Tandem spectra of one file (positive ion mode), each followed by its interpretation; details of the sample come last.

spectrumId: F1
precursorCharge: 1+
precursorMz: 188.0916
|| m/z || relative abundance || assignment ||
|| 82.066 || 0.186 || C5H8N+ loss of C3H6O4 ||
|| 83.050 || 0.501 || C5H7O+ loss of C3H7NO3 ||
|| 84.045 || 1.000 || C4H6NO+ loss of C4H8O3 ||
|| 85.029 || 0.148 || C4H5O2+ loss of C4H9NO2 ||
|| 86.061 || 0.115 || C4H8NO+ loss of C4H6O3 ||
|| 88.076 || 0.194 || C4H10NO+ loss of C4H4O3 ||
|| 106.087 || 0.514 || C4H12NO2+ loss of C4H2O2 ||
|| 110.060 || 0.249 || C6H8NO+ loss of C2H6O3 ||
|| 111.044 || 0.672 || C6H7O2+ loss of C2H7NO2 ||
|| 126.055 || 0.457 || C6H8NO2+ loss of C2H6O2 ||
|| 128.071 || 0.854 || C6H10NO2+ loss of C2H4O2 ||
|| 152.071 || 0.124 || C8H10NO2+ loss of 2 H2O ||
|| 170.081 || 0.490 || C8H12NO3+ loss of H2O ||
|| 188.091 || 0.188 || C8H14NO4+ (precursor) ||
Ion formula C8H14NO4+; adduct and structure open. May be an in-source fragment. Estimated probability 1.00. Elutes at 115 s.

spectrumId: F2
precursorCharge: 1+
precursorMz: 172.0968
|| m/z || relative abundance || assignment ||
|| 85.065 || 0.129 || C5H9O+ loss of C3H5NO2 ||
|| 95.050 || 0.092 || C6H7O+ loss of C2H7NO2 ||
|| 96.045 || 0.661 || C5H6NO+ loss of C3H8O2 ||
|| 98.061 || 0.094 || C5H8NO+ loss of C3H6O2 ||
|| 110.060 || 0.109 || C6H8NO+ loss of C2H6O2 ||
|| 112.076 || 0.219 || C6H10NO+ loss of C2H4O2 ||
|| 113.060 || 0.585 || C6H9O2+ loss of C2H5NO ||
|| 126.128 || 0.083 ||  ||
|| 128.046 || 0.070 ||  ||
|| 130.086 || 0.085 || C6H12NO2+ loss of C2H2O ||
|| 130.967 || 0.129 ||  ||
|| 148.977 || 0.157 ||  ||
|| 154.086 || 0.326 || C8H12NO2+ loss of H2O ||
|| 172.097 || 1.000 || C8H14NO3+ (precursor) ||
Ion formula C8H14NO3+; adduct and structure open. Estimated probability 0.99. Elutes at 132 s.

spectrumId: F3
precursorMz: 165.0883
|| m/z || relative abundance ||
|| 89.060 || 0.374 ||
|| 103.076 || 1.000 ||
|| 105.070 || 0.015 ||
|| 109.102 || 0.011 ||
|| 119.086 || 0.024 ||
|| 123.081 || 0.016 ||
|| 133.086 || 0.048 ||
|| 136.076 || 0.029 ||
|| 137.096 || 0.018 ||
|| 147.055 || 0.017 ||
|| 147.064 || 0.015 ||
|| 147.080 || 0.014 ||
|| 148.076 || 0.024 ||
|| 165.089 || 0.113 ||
No confident match or formula. Elutes at 140 s.

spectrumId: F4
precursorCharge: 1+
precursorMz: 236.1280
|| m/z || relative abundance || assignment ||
|| 84.045 || 0.037 || C4H6NO+ loss of C9H12O2 ||
|| 126.055 || 0.093 || C6H8NO2+ loss of C7H10O ||
|| 138.055 || 0.156 || C7H8NO2+ loss of C6H10O ||
|| 144.065 || 0.041 || C6H10NO3+ loss of C7H8 ||
|| 168.066 || 0.038 || C8H10NO3+ loss of C5H8 ||
|| 176.106 || 0.040 || C11H14NO+ loss of C2H4O2 ||
|| 190.122 || 0.037 || C12H16NO+ loss of CH2O2 ||
|| 200.107 || 0.036 || C13H14NO+ loss of 2 H2O ||
|| 204.085 || 0.036 ||  ||
|| 204.102 || 0.072 || C12H14NO2+ loss of CH4O ||
|| 218.083 || 0.107 ||  ||
|| 218.117 || 0.161 || C13H16NO2+ loss of H2O ||
|| 218.153 || 0.066 ||  ||
|| 236.128 || 1.000 || C13H18NO3+ (precursor) ||
Ion formula C13H18NO3+; adduct and structure open. Estimated probability 0.99. Elutes at 140 s.

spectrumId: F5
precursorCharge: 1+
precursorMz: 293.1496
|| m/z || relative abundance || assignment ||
|| 83.050 || 0.025 || C5H7O+ ||
|| 85.029 || 0.058 || C4H5O2+ ||
|| 99.044 || 0.024 || C5H7O2+ loss of C10H14N2O2 ||
|| 111.045 || 0.036 || C6H7O2+ loss of C9H14N2O2 ||
|| 130.086 || 0.033 || C6H12NO2+ loss of C9H9NO2 ||
|| 139.073 || 0.024 ||  ||
|| 219.151 || 0.024 ||  ||
|| 247.144 || 0.116 || C14H19N2O2+ loss of CH2O2 ||
|| 257.127 || 0.023 ||  ||
|| 261.123 || 0.073 || C14H17N2O3+ loss of CH4O ||
|| 265.125 || 0.024 ||  ||
|| 275.105 || 0.064 ||  ||
|| 275.139 || 0.414 || C15H19N2O3+ loss of H2O ||
|| 293.151 || 1.000 || C15H21N2O4+ (precursor) ||
Ion formula C15H21N2O4+; adduct and structure open. Estimated probability 0.96. Elutes at 143 s.

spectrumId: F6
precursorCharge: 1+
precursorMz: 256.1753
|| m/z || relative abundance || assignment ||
|| 87.045 || 0.015 ||  ||
|| 89.060 || 1.000 || C4H9O2+ loss of C6H17NO4 ||
|| 107.071 || 0.018 ||  ||
|| 133.086 || 0.709 ||  ||
|| 151.096 || 0.062 || C6H15O4+ loss of C4H11NO2 ||
|| 177.112 || 0.089 || C8H17O4+ loss of C2H9NO2 ||
|| 195.123 || 0.047 || C8H19O5+ loss of C2H7NO ||
|| 239.149 || 0.690 || C10H23O6+ loss of NH3 ||
pentaethylene glycol, OCCOCCOCCOCCOCCO; C10H22O6, [M+NH4]+. No standard was run. Estimated probability 0.91. Elutes at 146 s.
Ranked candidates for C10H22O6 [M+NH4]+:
  91% pentaethylene glycol, OCCOCCOCCOCCOCCO
  9% none of these

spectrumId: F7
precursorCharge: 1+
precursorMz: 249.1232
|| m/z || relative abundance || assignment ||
|| 85.029 || 0.022 || C4H5O2+ loss of C9H12N2O ||
|| 97.029 || 0.017 || C5H5O2+ loss of C8H12N2O ||
|| 127.039 || 0.020 || C6H7O3+ loss of C7H10N2 ||
|| 160.076 || 0.019 || C10H10NO+ loss of C3H7NO2 ||
|| 188.071 || 0.016 || C11H10NO2+ loss of C2H7NO ||
|| 188.094 || 0.023 ||  ||
|| 189.104 || 0.025 ||  ||
|| 203.118 || 0.061 || C12H15N2O+ loss of CH2O2 ||
|| 204.102 || 0.017 || C12H14NO2+ loss of CH3NO ||
|| 217.097 || 0.037 || C12H13N2O2+ loss of CH4O ||
|| 231.080 || 0.025 ||  ||
|| 231.113 || 0.274 || C13H15N2O2+ loss of H2O ||
|| 231.150 || 0.100 ||  ||
|| 249.124 || 1.000 || C13H17N2O3+ (precursor) ||
Ion formula C13H17N2O3+; adduct and structure open. Estimated probability 0.92. Elutes at 153 s.

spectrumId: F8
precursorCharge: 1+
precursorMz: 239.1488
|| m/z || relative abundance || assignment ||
|| 87.045 || 0.017 ||  ||
|| 89.060 || 1.000 || C4H9O2+ loss of C6H14O4 ||
|| 107.071 || 0.020 ||  ||
|| 127.039 || 0.013 ||  ||
|| 128.043 || 0.019 ||  ||
|| 133.086 || 0.447 ||  ||
|| 151.097 || 0.035 ||  ||
|| 177.112 || 0.037 ||  ||
|| 181.072 || 0.018 ||  ||
|| 195.123 || 0.024 ||  ||
|| 207.114 || 0.012 ||  ||
|| 221.129 || 0.031 ||  ||
Ion formula C10H23O6+; adduct and structure open. Class: Organooxygen compounds. May be an in-source fragment. Estimated probability 1.00. Elutes at 154 s.

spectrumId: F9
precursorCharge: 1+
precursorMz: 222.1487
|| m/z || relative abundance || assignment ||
|| 87.045 || 0.072 || C4H7O2+ loss of C9H13N ||
|| 91.055 || 0.969 || C7H7+ loss of C6H13NO2 ||
|| 114.092 || 0.010 ||  ||
|| 130.086 || 0.206 || C6H12NO2+ loss of C7H8 ||
|| 136.112 || 0.052 || C9H14N+ loss of C4H6O2 ||
|| 148.075 || 0.012 ||  ||
|| 162.091 || 0.017 ||  ||
|| 166.086 || 0.049 || C9H12NO2+ loss of C4H8 ||
|| 176.106 || 0.026 ||  ||
|| 181.072 || 0.054 ||  ||
|| 190.084 || 0.012 ||  ||
|| 204.101 || 0.062 ||  ||
|| 204.138 || 0.027 ||  ||
|| 222.149 || 1.000 || C13H20NO2+ (precursor) ||
Ion formula C13H20NO2+; adduct and structure open. Estimated probability 1.00. Elutes at 155 s.

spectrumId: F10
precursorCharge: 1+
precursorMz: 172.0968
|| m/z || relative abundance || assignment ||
|| 83.086 || 0.026 ||  ||
|| 91.055 || 0.026 ||  ||
|| 93.070 || 0.121 || C7H9+ loss of CH5NO3 ||
|| 111.081 || 1.000 || C7H11O+ loss of CH3NO2 ||
|| 112.076 || 0.053 || C6H10NO+ loss of C2H4O2 ||
|| 113.060 || 0.030 ||  ||
|| 130.086 || 0.025 ||  ||
|| 130.967 || 0.045 ||  ||
|| 137.096 || 0.074 ||  ||
|| 148.977 || 0.049 ||  ||
|| 154.086 || 0.048 || C8H12NO2+ loss of H2O ||
|| 154.123 || 0.197 ||  ||
|| 154.159 || 0.027 ||  ||
|| 172.097 || 0.054 || C8H14NO3+ (precursor) ||
Ion formula C8H14NO3+; adduct and structure open. Estimated probability 1.00. Elutes at 163 s.

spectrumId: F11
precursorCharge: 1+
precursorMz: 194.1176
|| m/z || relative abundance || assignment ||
|| 91.055 || 0.065 || C7H7+ loss of C4H9NO2 ||
|| 105.070 || 0.024 ||  ||
|| 120.081 || 0.031 || C8H10N+ loss of C3H6O2 ||
|| 134.096 || 0.137 || C9H12N+ loss of C2H4O2 ||
|| 148.076 || 0.020 ||  ||
|| 148.112 || 0.018 ||  ||
|| 152.071 || 0.017 ||  ||
|| 152.107 || 0.013 ||  ||
|| 162.056 || 0.022 ||  ||
|| 162.091 || 0.645 || C10H12NO+ loss of CH4O ||
|| 176.070 || 0.041 ||  ||
|| 176.107 || 0.072 || C11H14NO+ loss of H2O ||
|| 176.143 || 0.015 ||  ||
|| 194.118 || 1.000 || C11H16NO2+ (precursor) ||
Ion C11H16NO2+, likely [M+H]+ of C11H15NO2; structure open. Estimated probability 0.89. Elutes at 171 s.

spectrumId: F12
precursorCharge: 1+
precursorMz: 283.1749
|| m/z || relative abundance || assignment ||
|| 87.045 || 0.020 || C4H7O2+ loss of C8H20O5 ||
|| 89.060 || 1.000 || C4H9O2+ loss of C8H18O5 ||
|| 107.071 || 0.014 ||  ||
|| 133.086 || 0.478 ||  ||
|| 151.097 || 0.013 || C6H15O4+ loss of C6H12O3 ||
|| 177.112 || 0.080 || C8H17O4+ loss of C4H10O3 ||
|| 195.123 || 0.020 || C8H19O5+ loss of C4H8O2 ||
|| 239.149 || 0.022 || C10H23O6+ loss of C2H4O ||
|| 283.175 || 0.106 || C12H27O7+ (precursor) ||
[M+H]+, C12H26O7, OCCOCCOCCOCCOCCOCCO, Hexaethylene glycol [level 2]. Elutes at 172 s.

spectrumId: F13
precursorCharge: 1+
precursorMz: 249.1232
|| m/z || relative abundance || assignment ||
|| 160.076 || 0.011 ||  ||
|| 172.076 || 0.011 ||  ||
|| 187.087 || 0.014 ||  ||
|| 188.094 || 0.047 ||  ||
|| 189.104 || 0.010 ||  ||
|| 203.118 || 0.067 || C12H15N2O+ loss of CH2O2 ||
|| 216.089 || 0.079 ||  ||
|| 217.098 || 0.010 ||  ||
|| 231.113 || 1.000 || C13H15N2O2+ loss of H2O ||
|| 232.097 || 0.018 ||  ||
|| 249.124 || 0.574 || C13H17N2O3+ (precursor) ||
Ion C13H17N2O3+, likely [M+H]+ of C13H16N2O3; structure open. Estimated probability 0.90. Elutes at 175 s.
Ranked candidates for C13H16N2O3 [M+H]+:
  5% Cc1c(N)c(O)c2c(C)c3n(c2c1O)CCC3O
  5% Cc1c(CO)c2c(n1C)C(=O)C=C(N(C)C)C2=O
  3% CC1=C(N2CC2)C(=O)C(CCO)=C(N2CC2)C1=O
  87% none of these

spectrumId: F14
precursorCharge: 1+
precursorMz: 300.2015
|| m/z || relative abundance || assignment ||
|| 87.045 || 0.022 ||  ||
|| 89.060 || 1.000 || C4H9O2+ ||
|| 107.071 || 0.018 ||  ||
|| 117.055 || 0.012 ||  ||
|| 133.086 || 0.619 ||  ||
|| 151.097 || 0.016 ||  ||
|| 177.112 || 0.173 ||  ||
|| 195.123 || 0.040 || C8H19O5+ loss of C4H11NO2 ||
|| 221.138 || 0.010 ||  ||
|| 239.149 || 0.042 || C10H23O6+ loss of C2H7NO ||
|| 283.175 || 0.495 || C12H27O7+ loss of NH3 ||
Hexaethylene glycol, OCCOCCOCCOCCOCCOCCO; C12H26O7, [M+NH4]+. No standard was run. Estimated probability 0.95. Elutes at 180 s.
Ranked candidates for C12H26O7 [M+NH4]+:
  95% Hexaethylene glycol, OCCOCCOCCOCCOCCOCCO
  5% none of these

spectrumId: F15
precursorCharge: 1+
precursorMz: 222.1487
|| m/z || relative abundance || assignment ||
|| 87.045 || 0.010 ||  ||
|| 88.076 || 0.027 ||  ||
|| 91.055 || 1.000 || C7H7+ loss of C6H13NO2 ||
|| 98.061 || 0.011 ||  ||
|| 130.086 || 0.325 || C6H12NO2+ loss of C7H8 ||
|| 134.060 || 0.010 ||  ||
|| 162.091 || 0.027 ||  ||
|| 176.107 || 0.088 || C11H14NO+ loss of C2H6O ||
|| 190.086 || 0.026 ||  ||
|| 204.063 || 0.010 ||  ||
|| 204.102 || 0.039 ||  ||
|| 204.139 || 0.014 ||  ||
|| 222.149 || 0.729 || C13H20NO2+ (precursor) ||
Ion formula C13H20NO2+; adduct and structure open. Estimated probability 1.00. Elutes at 181 s.

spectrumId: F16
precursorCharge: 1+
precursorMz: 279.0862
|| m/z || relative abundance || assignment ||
|| 111.044 || 0.538 || C6H7O2+ loss of C8H8O4 ||
|| 139.075 || 0.039 || C8H11O2+ loss of C6H4O4 ||
|| 149.060 || 0.073 || C9H9O2+ loss of C5H6O4 ||
|| 151.039 || 0.042 || C8H7O3+ loss of C6H8O3 ||
|| 163.075 || 0.084 || C10H11O2+ loss of C4H4O4 ||
|| 191.070 || 0.243 || C11H11O3+ loss of C3H4O3 ||
|| 193.049 || 0.076 || C10H9O4+ loss of C4H6O2 ||
|| 195.065 || 0.056 || C10H11O4+ loss of C4H4O2 ||
|| 219.065 || 0.739 || C12H11O4+ loss of C2H4O2 ||
|| 221.044 || 0.343 || C11H9O5+ loss of C3H6O ||
|| 233.080 || 0.068 || C13H13O4+ loss of CH2O2 ||
|| 261.076 || 0.247 || C14H13O5+ loss of H2O ||
|| 261.123 || 0.072 ||  ||
|| 279.086 || 1.000 || C14H15O6+ (precursor) ||
Ion formula C14H15O6+; adduct and structure open. Estimated probability 1.00. Elutes at 185 s.

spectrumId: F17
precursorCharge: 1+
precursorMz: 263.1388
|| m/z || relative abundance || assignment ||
|| 120.081 || 0.018 ||  ||
|| 160.076 || 0.020 ||  ||
|| 188.070 || 0.031 || C11H10NO2+ loss of C3H9NO ||
|| 189.104 || 0.023 ||  ||
|| 202.110 || 0.022 ||  ||
|| 203.119 || 0.023 || C12H15N2O+ loss of C2H4O2 ||
|| 217.101 || 0.031 ||  ||
|| 217.136 || 0.057 ||  ||
|| 230.105 || 0.023 ||  ||
|| 231.113 || 0.059 || C13H15N2O2+ loss of CH4O ||
|| 245.093 || 0.059 ||  ||
|| 245.129 || 0.528 || C14H17N2O2+ loss of H2O ||
|| 246.111 || 0.019 ||  ||
|| 263.140 || 1.000 || C14H19N2O3+ (precursor) ||
Ion formula C14H19N2O3+; adduct and structure open. Estimated probability 1.00. Elutes at 186 s.

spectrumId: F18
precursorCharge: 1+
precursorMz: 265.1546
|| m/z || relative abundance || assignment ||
|| 120.081 || 0.047 || C8H10N+ loss of C6H11NO3 ||
|| 161.096 || 0.014 ||  ||
|| 177.054 || 0.015 ||  ||
|| 177.103 || 0.021 ||  ||
|| 178.110 || 0.014 ||  ||
|| 205.100 || 0.020 ||  ||
|| 219.113 || 0.017 ||  ||
|| 219.150 || 0.209 || C13H19N2O+ loss of CH2O2 ||
|| 229.136 || 0.031 ||  ||
|| 233.092 || 0.051 ||  ||
|| 233.128 || 0.022 ||  ||
|| 247.112 || 0.052 ||  ||
|| 247.144 || 0.639 || C14H19N2O2+ loss of H2O ||
|| 265.155 || 1.000 || C14H21N2O3+ (precursor) ||
Ion formula C14H21N2O3+; adduct and structure open. Estimated probability 1.00. Elutes at 190 s.

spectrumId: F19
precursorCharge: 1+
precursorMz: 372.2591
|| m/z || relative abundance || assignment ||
|| 87.045 || 0.039 ||  ||
|| 89.060 || 1.000 || C4H9O2+ ||
|| 133.086 || 0.935 ||  ||
|| 177.112 || 0.238 || C8H17O4+ loss of C8H21NO4 ||
|| 195.123 || 0.045 || C8H19O5+ loss of C8H19NO3 ||
|| 209.139 || 0.035 ||  ||
|| 221.138 || 0.038 ||  ||
|| 239.149 || 0.059 || C10H23O6+ loss of C6H15NO2 ||
|| 283.175 || 0.061 || C12H27O7+ loss of C4H11NO ||
|| 310.202 || 0.034 ||  ||
|| 326.196 || 0.153 ||  ||
|| 327.201 || 0.718 || C14H31O8+ loss of C2H7N ||
|| 337.129 || 0.040 ||  ||
|| 372.259 || 0.052 || C16H38NO8+ (precursor) ||
Ion C16H38NO8+, likely [M+NH4]+ of C16H34O8; structure open. Class: Organooxygen compounds. Estimated probability 0.94. Elutes at 195 s.
Ranked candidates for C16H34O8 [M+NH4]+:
  20% CCOCCOCCOCCOCCOCCOCCOCCO
  80% none of these

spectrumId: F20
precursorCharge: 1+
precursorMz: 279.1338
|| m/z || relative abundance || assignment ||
|| 111.044 || 0.163 || C6H7O2+ loss of C8H12N2O2 ||
|| 147.092 || 0.931 || C9H11N2+ loss of C5H8O4 ||
|| 188.094 || 0.085 ||  ||
|| 191.069 || 0.077 ||  ||
|| 203.118 || 0.406 || C12H15N2O+ loss of C2H4O3 ||
|| 219.065 || 0.195 || C12H11O4+ loss of C2H8N2 ||
|| 221.044 || 0.106 ||  ||
|| 229.134 || 0.123 ||  ||
|| 233.132 || 0.064 ||  ||
|| 247.108 || 0.941 || C13H15N2O3+ loss of CH4O ||
|| 261.074 || 0.075 ||  ||
|| 261.123 || 0.210 || C14H17N2O3+ loss of H2O ||
|| 261.159 || 0.122 ||  ||
|| 279.134 || 1.000 || C14H19N2O4+ (precursor) ||
Ion C14H19N2O4+, likely [M+H]+ of C14H18N2O4; structure open. Estimated probability 0.77. Elutes at 195 s.
Ranked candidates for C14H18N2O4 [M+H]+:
  26% alpha-ribazole, Cc1cc2ncn(C3OC(CO)C(O)C3O)c2cc1C
  74% none of these

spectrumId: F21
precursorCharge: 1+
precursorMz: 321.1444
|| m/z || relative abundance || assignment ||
|| 227.119 || 0.053 || C14H15N2O+ loss of C2H6O4 ||
|| 229.098 || 0.074 || C13H13N2O2+ loss of C3H8O3 ||
|| 243.114 || 0.144 ||  ||
|| 245.129 || 0.113 || C14H17N2O2+ loss of C2H4O3 ||
|| 259.145 || 0.068 || C15H19N2O2+ loss of CH2O3 ||
|| 261.123 || 0.103 || C14H17N2O3+ loss of C2H4O2 ||
|| 271.107 || 0.118 || C15H15N2O3+ loss of CH6O2 ||
|| 275.139 || 0.041 || C15H19N2O3+ loss of CH2O2 ||
|| 277.155 || 0.043 || C15H21N2O3+ loss of CO2 ||
|| 289.118 || 0.496 || C15H17N2O4+ loss of CH4O ||
|| 303.097 || 0.068 ||  ||
|| 303.134 || 0.500 || C16H19N2O4+ loss of H2O ||
|| 303.168 || 0.045 ||  ||
|| 321.144 || 1.000 || C16H21N2O5+ (precursor) ||
Ion formula C16H21N2O5+; adduct and structure open. Estimated probability 1.00. Elutes at 196 s.

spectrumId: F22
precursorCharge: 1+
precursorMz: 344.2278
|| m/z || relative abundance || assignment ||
|| 87.045 || 0.034 ||  ||
|| 89.060 || 1.000 || C4H9O2+ ||
|| 107.071 || 0.013 ||  ||
|| 117.055 || 0.011 ||  ||
|| 131.070 || 0.012 ||  ||
|| 133.086 || 0.728 ||  ||
|| 177.112 || 0.159 || C8H17O4+ loss of C6H17NO4 ||
|| 195.123 || 0.013 ||  ||
|| 221.138 || 0.024 ||  ||
|| 239.149 || 0.036 ||  ||
|| 283.175 || 0.036 ||  ||
|| 327.201 || 0.338 || C14H31O8+ loss of NH3 ||
heptaethylene glycol, OCCOCCOCCOCCOCCOCCOCCO; C14H30O8, [M+NH4]+. No standard was run. Estimated probability 0.96. Elutes at 200 s.
Ranked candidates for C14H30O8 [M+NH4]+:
  96% heptaethylene glycol, OCCOCCOCCOCCOCCOCCOCCO
  4% none of these

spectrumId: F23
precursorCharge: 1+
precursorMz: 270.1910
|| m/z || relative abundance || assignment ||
|| 89.060 || 0.667 || C4H9O2+ loss of C7H19NO4 ||
|| 103.076 || 1.000 || C5H11O2+ loss of C6H17NO4 ||
|| 133.086 || 0.460 ||  ||
|| 147.102 || 0.294 || C7H15O3+ loss of C4H13NO3 ||
|| 165.112 || 0.030 ||  ||
|| 177.112 || 0.072 || C8H17O4+ loss of C3H11NO2 ||
|| 209.139 || 0.036 ||  ||
|| 210.148 || 0.029 ||  ||
|| 235.096 || 0.027 ||  ||
|| 252.123 || 0.026 ||  ||
|| 252.159 || 0.037 ||  ||
|| 252.195 || 0.019 ||  ||
|| 253.108 || 0.033 ||  ||
|| 253.165 || 0.718 || C11H25O6+ loss of NH3 ||
2,5,8,11,14-Pentaoxahexadecan-16-ol, COCCOCCOCCOCCOCCO; C11H24O6, [M+NH4]+. No standard was run. Class: Organooxygen compounds. Estimated probability 0.95. Elutes at 205 s.
Ranked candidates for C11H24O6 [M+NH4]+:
  95% 2,5,8,11,14-Pentaoxahexadecan-16-ol, COCCOCCOCCOCCOCCO
  5% none of these

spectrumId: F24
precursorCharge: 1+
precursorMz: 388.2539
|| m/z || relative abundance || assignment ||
|| 87.045 || 0.044 || C4H7O2+ ||
|| 89.060 || 1.000 || C4H9O2+ ||
|| 107.071 || 0.012 ||  ||
|| 131.070 || 0.017 ||  ||
|| 133.086 || 0.706 ||  ||
|| 177.112 || 0.188 || C8H17O4+ ||
|| 221.138 || 0.026 ||  ||
|| 239.149 || 0.017 ||  ||
|| 283.175 || 0.036 ||  ||
|| 327.201 || 0.032 ||  ||
|| 371.228 || 0.246 || C16H35O9+ loss of NH3 ||
Octaethylene glycol, OCCOCCOCCOCCOCCOCCOCCOCCO; C16H34O9, [M+NH4]+. No standard was run. Estimated probability 0.91. Elutes at 218 s.
Ranked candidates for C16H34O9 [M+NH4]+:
  91% Octaethylene glycol, OCCOCCOCCOCCOCCOCCOCCOCCO
  9% none of these

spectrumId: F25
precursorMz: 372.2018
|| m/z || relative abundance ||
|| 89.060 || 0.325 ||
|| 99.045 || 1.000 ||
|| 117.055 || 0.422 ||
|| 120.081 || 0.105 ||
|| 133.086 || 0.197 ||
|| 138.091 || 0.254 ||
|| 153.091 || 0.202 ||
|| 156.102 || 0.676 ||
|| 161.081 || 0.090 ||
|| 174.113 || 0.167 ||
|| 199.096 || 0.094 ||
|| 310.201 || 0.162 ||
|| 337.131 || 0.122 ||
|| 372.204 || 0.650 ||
No annotation. Elutes at 218 s.

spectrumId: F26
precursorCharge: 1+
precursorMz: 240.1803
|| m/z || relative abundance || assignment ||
|| 89.060 || 0.040 ||  ||
|| 103.076 || 1.000 || C5H11O2+ loss of C5H15NO3 ||
|| 124.076 || 0.020 ||  ||
|| 133.086 || 0.030 ||  ||
|| 138.091 || 0.021 ||  ||
|| 147.102 || 0.174 || C7H15O3+ loss of C3H11NO2 ||
|| 166.086 || 0.022 ||  ||
|| 180.101 || 0.045 ||  ||
|| 194.116 || 0.031 ||  ||
|| 208.096 || 0.025 ||  ||
|| 222.111 || 0.062 ||  ||
|| 222.148 || 0.031 ||  ||
|| 223.096 || 0.023 ||  ||
|| 223.154 || 0.150 || C10H23O5+ loss of NH3 ||
Tetraglyme, COCCOCCOCCOCCOC; C10H22O5, [M+NH4]+. No standard was run. Estimated probability 0.93. Elutes at 223 s.
Ranked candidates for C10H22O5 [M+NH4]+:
  93% Tetraglyme, COCCOCCOCCOCCOC
  7% none of these

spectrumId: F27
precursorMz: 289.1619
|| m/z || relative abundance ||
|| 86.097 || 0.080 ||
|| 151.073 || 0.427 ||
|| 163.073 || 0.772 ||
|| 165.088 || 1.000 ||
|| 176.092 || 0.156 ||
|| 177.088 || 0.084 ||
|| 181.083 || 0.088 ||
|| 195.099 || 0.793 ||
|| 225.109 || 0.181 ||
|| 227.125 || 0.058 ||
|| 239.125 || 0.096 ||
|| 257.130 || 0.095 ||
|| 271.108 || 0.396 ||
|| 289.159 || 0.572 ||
Unassigned. Elutes at 225 s.

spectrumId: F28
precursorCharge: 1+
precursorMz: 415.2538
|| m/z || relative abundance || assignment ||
|| 87.045 || 0.066 || C4H7O2+ ||
|| 89.060 || 1.000 || C4H9O2+ ||
|| 95.050 || 0.016 ||  ||
|| 107.071 || 0.016 ||  ||
|| 109.065 || 0.014 ||  ||
|| 111.045 || 0.016 ||  ||
|| 131.071 || 0.020 ||  ||
|| 133.086 || 0.572 ||  ||
|| 177.112 || 0.107 || C8H17O4+ ||
|| 221.138 || 0.016 ||  ||
|| 362.127 || 0.015 ||  ||
|| 380.138 || 0.018 ||  ||
|| 397.194 || 0.012 ||  ||
|| 398.149 || 0.017 ||  ||
Nonaethylene glycol, OCCOCCOCCOCCOCCOCCOCCOCCOCCO; C18H38O10, [M+H]+. No standard was run. Estimated probability 0.92. Elutes at 228 s.
Ranked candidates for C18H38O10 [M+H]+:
  92% Nonaethylene glycol, OCCOCCOCCOCCOCCOCCOCCOCCOCCO
  8% none of these

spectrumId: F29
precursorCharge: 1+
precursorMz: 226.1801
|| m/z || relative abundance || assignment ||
|| 84.081 || 0.022 || C5H10N+ loss of C8H14O2 ||
|| 103.076 || 0.050 || C5H11O2+ loss of C8H13N ||
|| 124.076 || 0.025 || C7H10NO+ loss of C6H14O ||
|| 128.071 || 0.035 || C6H10NO2+ loss of C7H14 ||
|| 142.086 || 0.058 || C7H12NO2+ loss of C6H12 ||
|| 152.143 || 0.029 || C10H18N+ loss of C3H6O2 ||
|| 156.102 || 0.054 || C8H14NO2+ loss of C5H10 ||
|| 166.085 || 0.037 ||  ||
|| 166.159 || 0.137 || C11H20N+ loss of C2H4O2 ||
|| 194.081 || 0.103 ||  ||
|| 208.096 || 0.036 ||  ||
|| 208.132 || 0.023 ||  ||
|| 208.145 || 0.027 || C13H20O2+• ||
|| 226.180 || 1.000 || C13H24NO2+ (precursor) ||
Ion formula C13H24NO2+; adduct and structure open. Estimated probability 0.97. Elutes at 232 s.

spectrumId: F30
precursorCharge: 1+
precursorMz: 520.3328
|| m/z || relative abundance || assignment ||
|| 87.045 || 0.096 || C4H7O2+ ||
|| 89.060 || 1.000 || C4H9O2+ ||
|| 107.071 || 0.014 ||  ||
|| 117.091 || 0.013 ||  ||
|| 131.070 || 0.032 || C6H11O3+ ||
|| 133.086 || 0.686 ||  ||
|| 175.097 || 0.015 || C8H15O4+ ||
|| 177.112 || 0.164 || C8H17O4+ ||
|| 221.138 || 0.030 || C10H21O5+ ||
|| 283.175 || 0.021 ||  ||
|| 459.281 || 0.014 ||  ||
|| 503.306 || 0.094 || C22H47O12+ loss of NH3 ||
Putatively undecaethylene glycol (C22H46O12, [M+NH4]+): OCCOCCOCCOCCOCCOCCOCCOCCOCCOCCOCCO Stereochemistry is not determined. Elutes at 259 s.

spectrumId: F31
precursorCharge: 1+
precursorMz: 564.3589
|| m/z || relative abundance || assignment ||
|| 87.045 || 0.112 || C4H7O2+ ||
|| 89.060 || 1.000 || C4H9O2+ ||
|| 107.071 || 0.014 ||  ||
|| 117.091 || 0.013 || C6H13O2+ ||
|| 131.070 || 0.042 || C6H11O3+ ||
|| 133.086 || 0.690 ||  ||
|| 175.097 || 0.025 || C8H15O4+ ||
|| 177.112 || 0.176 || C8H17O4+ ||
|| 221.138 || 0.030 || C10H21O5+ ||
|| 283.175 || 0.017 ||  ||
|| 547.332 || 0.067 || C24H51O13+ loss of NH3 ||
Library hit: dodecaethylene glycol; C24H50O13; [M+NH4]+; OCCOCCOCCOCCOCCOCCOCCOCCOCCOCCOCCOCCO. Regioisomers cannot be ruled out by MS2. Elutes at 263 s.

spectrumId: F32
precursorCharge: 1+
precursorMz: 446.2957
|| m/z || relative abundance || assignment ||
|| 87.045 || 0.059 || C4H7O2+ ||
|| 89.060 || 0.796 || C4H9O2+ ||
|| 95.050 || 0.025 ||  ||
|| 103.076 || 1.000 || C5H11O2+ ||
|| 109.065 || 0.027 ||  ||
|| 117.055 || 0.029 ||  ||
|| 117.091 || 0.026 ||  ||
|| 131.071 || 0.029 ||  ||
|| 133.086 || 0.586 ||  ||
|| 147.102 || 0.386 || C7H15O3+ ||
|| 177.112 || 0.143 || C8H17O4+ ||
|| 221.139 || 0.030 ||  ||
|| 411.171 || 0.022 ||  ||
|| 429.269 || 0.168 || C19H41O10+ loss of NH3 ||
Ion C19H44NO10+, likely [M+NH4]+ of C19H40O10; structure open. Class: Organooxygen compounds. Estimated probability 0.97. Elutes at 265 s.
Ranked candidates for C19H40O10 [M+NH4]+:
  50% nonaethylene glycol monomethyl ether, COCCOCCOCCOCCOCCOCCOCCOCCOCCO
  50% none of these

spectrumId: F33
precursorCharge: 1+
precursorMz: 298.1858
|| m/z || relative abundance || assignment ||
|| 89.060 || 0.031 ||  ||
|| 103.076 || 0.501 || C5H11O2+ loss of C7H17NO5 ||
|| 117.055 || 1.000 || C5H9O3+ loss of C7H19NO4 ||
|| 133.086 || 0.027 ||  ||
|| 142.123 || 0.022 ||  ||
|| 147.102 || 0.269 || C7H15O3+ loss of C5H13NO4 ||
|| 161.081 || 0.067 || C7H13O4+ loss of C5H15NO3 ||
|| 217.123 || 0.032 ||  ||
|| 245.118 || 0.030 ||  ||
|| 263.127 || 0.066 ||  ||
|| 280.158 || 0.023 ||  ||
|| 281.137 || 0.036 ||  ||
|| 281.159 || 0.035 ||  ||
|| 281.196 || 0.025 ||  ||
Ion C12H28NO7+, likely [M+NH4]+ of C12H24O7; structure open. Estimated probability 0.97. Elutes at 267 s.
Ranked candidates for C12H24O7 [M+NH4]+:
  43% COCCOCCOCCOCCOCC(=O)OC
  25% COCCOCCOCCOCCOC(=O)COC
  32% none of these

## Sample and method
Source given for the study: environmental samples
Acquired on: Q Exactive
Preparation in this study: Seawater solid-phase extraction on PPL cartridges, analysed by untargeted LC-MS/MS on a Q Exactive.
Material: coastal sea water DOM
Extract: PPL solid-phase extraction
Study: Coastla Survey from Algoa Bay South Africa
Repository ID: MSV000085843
